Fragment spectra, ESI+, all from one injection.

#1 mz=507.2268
238.1227:999[C16H16NO+ from *CC(Cc1ccccc1)NC(=O)c1ccccc1] 105.0336:533[C7H5O+ benzoyl] 117.0698:252[C9H9+] 256.1332:242[C16H18NO2+] 224.1069:190[C15H14NO+ from *C(Cc1ccccc1)NC(=O)c1ccccc1] 122.0600:68[C7H8NO+ from *NC(=O)c1ccccc1] 239.1269:65 134.0965:64[C9H12N+] 91.0542:23
Assignment: Putatively Asperphenamate (C32H30N2O4, [M+H]+): O=C(NC(COC(=O)C(Cc1ccccc1)NC(=O)c1ccccc1)Cc1ccccc1)c1ccccc1. (Carboxylic acids and derivatives). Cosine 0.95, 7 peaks. Elutes at 309 s.

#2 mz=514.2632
165.0912:999[C10H13O2+] 303.1948:269[C19H27O3+] 321.2060:116[C19H29O4+ loss of C6H11NO6] 85.0285:60[C4H5O2+] 141.0183:57[C6H5O4+] 149.0960:35 166.0946:28 187.1120:28 285.1847:23
Assignment: Likely formula C25H36O10 ([M+NH4]+, ion C25H40NO10+). Class: Organooxygen compounds. Elutes at 227 s.
Ranked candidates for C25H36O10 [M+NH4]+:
alpha-CMBHC glucuronide, Cc1c(C)c2c(c(C)c1OC1OC(C(=O)O)C(O)C(O)C1O)CCC(C)(CCCC(C)C(=O)O)O2 (16%)
other (84%)

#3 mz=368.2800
85.0285:999[C4H5O2+] 368.2795:506[C21H38NO4+ (precursor)] 60.0813:142[C3H10N+] 189.1647:80[C14H21+ loss of C7H17NO4] 81.0699:67[C6H9+] 123.1167:62[C9H15+] 109.1013:46[C8H13+] 69.0703:25 133.1010:23 144.1017:23 67.0546:22 83.0855:22
Assignment: Ion formula C21H38NO4+; adduct and structure open. Class: Fatty Acyls. Elutes at 282 s.

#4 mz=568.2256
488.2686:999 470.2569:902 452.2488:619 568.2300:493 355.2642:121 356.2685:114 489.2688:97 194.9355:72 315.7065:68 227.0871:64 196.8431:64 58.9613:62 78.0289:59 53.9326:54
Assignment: Unknown. Elutes at 230 s.

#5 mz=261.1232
130.0653:999[C9H8N+ loss of C5H9NO3] 172.0758:207[C11H10NO+ loss of C3H7NO2] 90.0551:177[C3H8NO2+ loss of C11H9NO] 165.0912:96[C10H13O2+ loss of C4H4N2O] 131.0687:45 261.1270:42 158.0603:26 243.1384:22
Assignment: Ion formula C14H17N2O3+; adduct and structure open. Elutes at 184 s.

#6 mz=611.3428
344.1735:999[C19H24N2O4+•] 468.2501:958[C26H34N3O5+ loss of C7H13NO2] 593.3326:599[C33H45N4O6+ loss of H2O] 343.1653:418[C19H23N2O4+] 301.1543:294[C17H21N2O3+] 303.1693:158[C17H23N2O3+] 469.2554:124 329.1472:111 285.1592:73[C17H21N2O2+] 289.1537:63[C16H21N2O3+] 180.1024:63[C10H14NO2+] 345.1762:57 231.1134:57[C13H15N2O2+] 594.3323:56
Assignment: Likely formula C33H46N4O7 ([M+H]+, ion C33H47N4O7+). Class: Tetrapyrroles and derivatives. Elutes at 188 s.

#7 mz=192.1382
119.0492:999[C8H7O+ loss of C4H11N] 192.1383:847[C12H18NO+ (precursor)] 146.0601:137 128.0193:88 128.1070:85[C7H14NO+ loss of C5H4] 133.0648:84[C9H9O+ loss of C3H9N] 100.0757:78[C5H10NO+ loss of C7H8] 163.1119:55[C11H15O+ loss of CH3N] 133.1012:37 107.9597:36 120.0526:34 72.0447:34 91.0543:33 105.0699:29
Assignment: Ion formula C12H18NO+; adduct and structure open. Class: Benzene and substituted derivatives. Elutes at 232 s.

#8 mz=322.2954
89.0598:999 151.0966:967[C6H15O4+ loss of C11H25N] 57.0704:629[C4H9+] 71.0859:494[C5H11+] 85.1012:470[C6H13+] 305.2699:336[C17H37O4+ loss of NH3] 133.0860:291 81.0698:150[C6H9+] 69.0702:119[C5H9+] 83.0856:118[C6H11+] 95.0856:91[C7H11+] 109.1012:88[C8H13+] 123.1170:78[C9H15+ loss of C8H25NO4] 107.0700:71[C4H11O3+]
Assignment: Likely formula C17H36O4 ([M+NH4]+, ion C17H40NO4+). Class: Organooxygen compounds. Elutes at 317 s.
Ranked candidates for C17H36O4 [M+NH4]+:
2-[2-(2-undecoxyethoxy)ethoxy]ethanol, CCCCCCCCCCCOCCOCCOCCO (44%)
2-[2-[2-(8-methyldecoxy)ethoxy]ethoxy]ethanol, CCC(C)CCCCCCCOCCOCCOCCO (4%)
other (52%)

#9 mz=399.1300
181.0861:999[C10H13O3+] 223.0972:262[C12H15O4+ loss of C6H8O6] 223.1696:169 149.1330:139[C11H17+] 85.0288:134[C4H5O2+] 339.1087:131[C16H19O8+ loss of C2H4O2] 141.0186:115[C6H5O4+] 109.1012:87[C8H13+] 381.1180:82[C18H21O9+ loss of H2O] 205.1587:79[C14H21O+ loss of C4H2O9] 95.0859:78[C7H11+] 107.0856:77[C8H11+] 121.1012:43[C9H13+] 182.0895:41
Assignment: Ion formula C18H23O10+; adduct and structure open. Elutes at 199 s.

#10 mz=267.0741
98.0213:999[C2H5NNaO2+ loss of C11H7NO] 267.0743:755[C13H12N2NaO3+ (precursor)] 170.0602:730[C11H8NO+ loss of C2H4NNaO2] 192.0421:702[C11H7NNaO+ loss of C2H5NO2] 165.0548:259[C9H9O3+ loss of C4H3N2Na] 207.1017:253 203.1066:211 149.0963:179 221.1174:117 231.1018:106 189.0910:81 249.1121:75 101.0234:74[C4H5O3+ loss of C9H7N2Na] 130.0500:70[C5H8NO3+ loss of C8H4NNa]
Assignment: Likely formula C13H12N2O3 ([M+Na]+, ion C13H12N2NaO3+). Elutes at 163 s.
Ranked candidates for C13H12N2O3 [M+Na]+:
Indolyl-3-acryloylglycine, O=C(O)CNC(=O)C=Cc1c[nH]c2ccccc12 (18%)
2-[3-(1H-indol-2-yl)prop-2-enoylamino]acetic acid, O=C(O)CNC(=O)C=Cc1cc2ccccc2[nH]1 (18%)
other (64%)

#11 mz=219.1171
91.0543:999[C7H7+ loss of C10H8] 141.0699:591[C11H9+ loss of C6H6] 172.9527:408 219.1181:340[C17H15+ (precursor)] 204.0938:271[C16H12+•] 190.9637:173 191.0857:138[C15H11+ loss of C2H4] 84.0444:70 154.9418:61 195.9681:57 95.0856:32 92.0572:26 109.1015:25 131.0860:24
Assignment: Ion formula C17H15+; adduct and structure open. This ion alone may not settle the call. Elutes at 259 s.

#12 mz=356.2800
356.2803:999[C20H38NO4+ (precursor)] 296.2579:440[C18H34NO2+ loss of C2H4O2] 140.1070:290[C8H14NO+] 142.1590:223[C9H20N+] 278.2478:167[C18H32NO+ loss of C2H6O3] 158.1180:141[C8H16NO2+ loss of C12H22O2] 95.0856:116[C7H11+] 81.0700:115[C6H9+] 121.1010:86[C9H13+] 184.1700:82[C11H22NO+ loss of C9H16O3] 182.1180:79[C10H16NO2+ loss of C10H22O2] 109.1012:78[C8H13+] 67.0546:77[C5H7+] 83.0858:74[C6H11+]
Assignment: Likely formula C20H37NO4 ([M+H]+, ion C20H38NO4+). Elutes at 308 s.

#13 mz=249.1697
87.0442:999[C4H7O2+ loss of C8H18O3] 73.0651:894[C4H9O+ loss of C8H16O4] 162.0913:318 134.0965:170 55.0548:159[C4H7+ loss of C8H18O5] 130.0501:54 84.0445:42 105.0548:41[C4H9O3+ loss of C8H16O2] 102.0548:41 161.1076:34 91.0543:32 95.0857:26 107.0856:25
Assignment: Likely formula C12H24O5 ([M+H]+, ion C12H25O5+). Elutes at 153 s.

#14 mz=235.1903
73.0651:999[C4H9O+ loss of C8H18O3] 161.0599:243 55.0548:151[C4H7+ loss of C8H20O4] 91.0754:28 133.0652:25
Assignment: Likely formula C12H26O4 ([M+H]+, ion C12H27O4+). Elutes at 150 s.
Ranked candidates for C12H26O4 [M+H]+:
4-[4-(4-hydroxybutoxy)butoxy]butan-1-ol, OCCCCOCCCCOCCCCO (12%)
other (88%)

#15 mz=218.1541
218.1541:999[C14H20NO+ (precursor)] 57.0704:164[C4H9+ loss of C10H11NO] 153.9372:89 91.0544:58[C7H7+ loss of C7H13NO] 163.1117:54[C11H15O+ loss of C3H5N] 82.9451:48 203.1452:18 135.9263:18 159.1170:15[C12H15+ loss of C2H5NO] 69.0702:13[C5H9+ loss of C9H11NO] 130.0324:13 131.0848:12[C10H11+ loss of C4H9NO] 191.9394:12 94.9642:11
Assignment: Ion formula C14H20NO+; adduct and structure open. Elutes at 319 s.

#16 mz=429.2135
177.1276:999[C12H17O+] 235.1695:961[C15H23O2+ loss of C6H10O7] 253.1799:367[C15H25O3+ loss of C6H8O6] 217.1592:109[C15H21O+] 191.1069:71[C12H15O2+] 85.0286:69[C4H5O2+] 141.0184:67[C6H5O4+] 236.1732:66 178.1312:56 253.1423:51[C14H21O4+ loss of C7H12O5] 161.0964:38 131.0343:37 120.0808:37 113.0234:35
Assignment: Likely formula C21H32O9 ([M+H]+, ion C21H33O9+). Elutes at 165 s.

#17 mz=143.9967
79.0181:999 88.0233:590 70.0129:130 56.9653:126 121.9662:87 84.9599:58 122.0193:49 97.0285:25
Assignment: No annotation. Elutes at 268 s.

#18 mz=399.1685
195.0765:999[C9H11N2O3+] 125.0710:343[C6H9N2O+] 223.0945:223[C10H13N3O3+•] 153.0660:200[C7H9N2O2+] 353.1617:175[C19H21N4O3+ loss of CH2O2] 130.0652:117[C9H8N+] 172.0759:53[C11H10NO+] 159.0918:44[C10H11N2+] 221.0714:44[C14H9N2O+ loss of C6H14N2O4] 335.1497:43[C19H19N4O2+ loss of CH2O2 + H2O] 222.0763:42[C11H12NO4+ loss of C9H11N3O] 288.0847:36 399.1700:36[C20H23N4O5+ (precursor)] 196.0790:35
Assignment: Likely formula C20H22N4O5 ([M+H]+, ion C20H23N4O5+). Elutes at 151 s.
Ranked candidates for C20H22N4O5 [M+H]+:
O=C(CC1NC(=O)C2CCCN2C1=O)NC(Cc1c[nH]c2ccccc12)C(=O)O (in silico) (21%)
other (79%)

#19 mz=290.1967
195.1380:999[C12H19O2+ loss of C2H9NO3] 255.1591:894[C14H23O4+ loss of H2O + NH3] 213.1488:883[C12H21O3+ loss of C2H7NO2] 237.1488:817[C14H21O3+ loss of 2 H2O + NH3] 219.1384:647[C14H19O2+ loss of H9NO3] 151.0757:388[C9H11O2+ loss of C5H17NO3] 149.1331:384[C11H17+ loss of C3H11NO5] 81.0702:380[C6H9+] 191.1072:321[C12H15O2+ loss of C2H13NO3] 163.0755:321 177.1276:295[C12H17O+ loss of C2H11NO4] 159.1172:274[C12H15+ loss of C2H13NO5] 149.0963:271[C10H13O+ loss of C4H15NO4] 130.0652:254
Assignment: Ion formula C14H28NO5+; adduct and structure open. Elutes at 219 s.

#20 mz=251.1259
251.1257:999[C12H20NaO4+ (precursor)] 59.0497:291[C3H7O+ loss of C9H13NaO3] 205.1220:153 209.1173:124[C12H17O3+ loss of H3NaO] 191.1070:122[C12H15O2+ loss of H5NaO2] 233.1169:116 117.0699:114[C9H9+ loss of C3H11NaO4] 137.0598:106[C8H9O2+ loss of C4H11NaO2] 107.0856:103[C8H11+ loss of C4H9NaO4] 145.1012:102[C11H13+ loss of CH7NaO4] 233.1537:93 105.0700:89[C8H9+ loss of C4H11NaO4] 81.0702:85[C6H9+ loss of C6H11NaO4] 133.1014:77[C10H13+ loss of C2H7NaO4]
Assignment: Ion formula C12H20NaO4+; adduct and structure open. This ion alone may not settle the call. Elutes at 166 s.

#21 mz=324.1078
148.0757:999[C9H10NO+ loss of C6H8O6] 147.0680:131[C9H9NO+•] 213.0785:113[C13H11NO2+•] 172.0757:98[C11H10NO+ loss of C4H8O6] 190.0868:67[C11H12NO2+ loss of C4H6O5] 160.0753:64[C10H10NO+ loss of C5H8O6] 85.0286:45[C4H5O2+] 149.0793:37 239.0952:36 261.0915:32 324.1093:31[C15H18NO7+ (precursor)] 283.0864:31 306.0966:31
Assignment: Likely formula C15H17NO7 ([M+H]+, ion C15H18NO7+). Elutes at 151 s.

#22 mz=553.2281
341.1752:999[C21H25O4+] 151.0756:749[C9H11O2+] 203.1068:577[C13H15O2+] 189.0912:435[C12H13O2+] 359.1856:393[C21H27O5+ loss of C6H10O7] 137.0598:357[C8H9O2+] 177.0912:304[C11H13O2+] 165.0914:144[C10H13O2+] 221.1174:142[C13H17O3+] 191.1067:138[C12H15O2+] 163.0753:128[C10H11O2+] 207.1021:109[C12H15O3+] 179.0704:78[C10H11O3+] 342.1790:70
Assignment: Likely formula C27H36O12 ([M+H]+, ion C27H37O12+). Elutes at 190 s.

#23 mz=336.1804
165.0913:999[C10H13O2+ loss of C8H13NO3] 261.1480:165[C16H21O3+ loss of C2H5NO2] 184.0969:127[C9H14NO3+ loss of C9H12O2] 336.1841:80[C18H26NO5+ (precursor)] 166.0949:55 81.0703:54[C6H9+] 295.0857:51 85.0285:24 76.0397:24 265.1095:22 109.0649:21
Assignment: Likely formula C18H25NO5 ([M+H]+, ion C18H26NO5+). Class: Carboxylic acids and derivatives. Elutes at 204 s.
Ranked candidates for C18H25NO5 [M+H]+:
alpha-CEHC glycine, Cc1c(C)c2c(c(C)c1O)CCC(C)(CCC(=O)NCC(=O)O)O2 (47%)
other (53%)

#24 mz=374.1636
122.0272:999[C3H8NO2S+] 374.1638:901[C17H28NO6S+ (precursor)] 235.1333:324[C14H19O3+ loss of C3H9NO3S] 207.1384:324[C13H19O2+ loss of C4H9NO4S] 171.1170:223[C13H15+] 147.1169:205[C11H15+] 76.0220:194[C2H6NS+] 133.1014:193[C10H13+] 93.0700:181[C7H9+] 310.1467:154[C16H24NO3S+ loss of CH2O2 + H2O] 270.1695:133[C14H24NO4+ loss of C3H4O2S] 67.0547:124[C5H7+] 79.0546:120[C6H7+] 189.1274:119[C13H17O+ loss of C4H11NO5S]
Assignment: Ion formula C17H28NO6S+; adduct and structure open. Class: Carboxylic acids and derivatives. Elutes at 172 s.

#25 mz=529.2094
292.0941:999[C16H15NNaO3+] 529.2109:324[C32H30N2NaO4+ (precursor)] 238.1228:251[C16H16NO+] 89.0596:169 260.1050:122[C16H15NNaO+] 117.0699:106[C9H9+] 133.0862:88 119.0857:81 105.0336:39[C7H5O+] 71.0858:35 85.1013:25 293.0963:25
Assignment: Level 3: C32H30N2O4 | [M+Na]+ | Asperphenamate or isomer | O=C(NC(COC(=O)C(Cc1ccccc1)NC(=O)c1ccccc1)Cc1ccccc1)c1ccccc1. Compound class: Organic acids and derivatives / Carboxylic acids and derivatives. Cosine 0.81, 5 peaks. Elutes at 309 s.

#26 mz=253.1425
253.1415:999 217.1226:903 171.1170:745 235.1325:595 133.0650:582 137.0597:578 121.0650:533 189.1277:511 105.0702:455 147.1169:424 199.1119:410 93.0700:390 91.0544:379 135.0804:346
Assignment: Not annotated. Elutes at 178 s.

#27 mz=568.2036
327.1224:999[C19H19O5+] 285.1116:735[C17H17O4+] 345.1333:649[C19H21O6+] 309.1117:160[C19H17O4+] 137.0597:145[C8H9O2+] 203.0702:105[C12H11O3+] 161.0595:81[C10H9O2+] 286.1154:75 328.1259:47 357.1336:44[C20H21O6+] 253.0847:42[C16H13O3+] 297.1122:40 84.0808:36 140.0685:31
Assignment: Likely formula C26H30O13 ([M+NH4]+, ion C26H34NO13+). Elutes at 151 s.

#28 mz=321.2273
87.0442:999[C4H7O2+] 73.0652:819[C4H9O+] 55.0548:125[C4H7+] 281.0894:43 151.0755:37 88.0474:22 145.1224:20
Assignment: Likely formula C16H32O6 ([M+H]+, ion C16H33O6+). Elutes at 189 s.

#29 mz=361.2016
361.2015:999[C21H29O5+ (precursor)] 163.1120:588[C11H15O+ loss of C10H14O4] 121.0649:137[C8H9O+] 343.1904:73[C21H27O4+ loss of H2O] 145.1013:65[C11H13+] 105.0701:55[C8H9+] 299.1640:55[C19H23O3+ loss of C2H6O2] 265.1589:48[C19H21O+ loss of C2H8O4] 301.1799:47[C19H25O3+ from *C1(O)CCC2C3CCC4=CC(=O)CCC4(C)C3C(=O)CC21C] 93.0699:45[C7H9+] 283.1686:44[C19H23O2+ loss of C2H6O3] 85.0285:42 267.1740:42[C19H23O+ loss of C2H6O4] 135.0806:42[C9H11O+]
Assignment: [M+H]+, C21H28O5, C1(O)(C(=O)CO)CCC2C3CCC4=CC(=O)CCC4(C)C3C(=O)CC21C, Cortisone [level 2] A positional isomer or stereoisomer could give the same spectrum. Elutes at 199 s.

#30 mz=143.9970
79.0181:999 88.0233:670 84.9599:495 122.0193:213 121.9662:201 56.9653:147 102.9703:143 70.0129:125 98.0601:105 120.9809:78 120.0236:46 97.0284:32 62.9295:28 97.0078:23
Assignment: Unassigned. Elutes at 152 s.

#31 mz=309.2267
59.0497:999[C3H7O+] 117.0911:192[C6H13O2+ loss of C9H20O4] 166.0864:113 123.1168:79[C9H15+ loss of C6H18O6] 57.0341:63[C3H5O+] 126.0915:63 184.0971:57 141.1275:52[C9H17O+ loss of C6H16O5] 81.0701:44[C6H9+] 83.0857:35 245.0690:32 175.1334:28 291.1229:25 263.0793:21
Assignment: Likely formula C15H32O6 ([M+H]+, ion C15H33O6+). Class: Organooxygen compounds. Elutes at 169 s.
Ranked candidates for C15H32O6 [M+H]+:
PPG (5), CC(O)COC(C)COC(C)COC(C)COC(C)CO (30%)
CC(O)COCC(C)OC(C)COCC(C)OC(C)CO (5%)
2-[2,3-bis(1-hydroxypropan-2-yloxy)hexoxy]propan-1-ol, CCCC(OC(C)CO)C(COC(C)CO)OC(C)CO (5%)
CC(O)COC(C)COCC(C)OCC(C)OCC(C)O (3%)
other (57%)

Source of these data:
Sample origin: Homo sapiens
Mass spectrometer: Q Exactive
Method: C18 positive ESI, Q Exactive
Clinical group: healthy
Material: urine
Extract: methanol
Data set: Amerindians UrbanizationGradient
Keywords: feces, urine, skin, urban
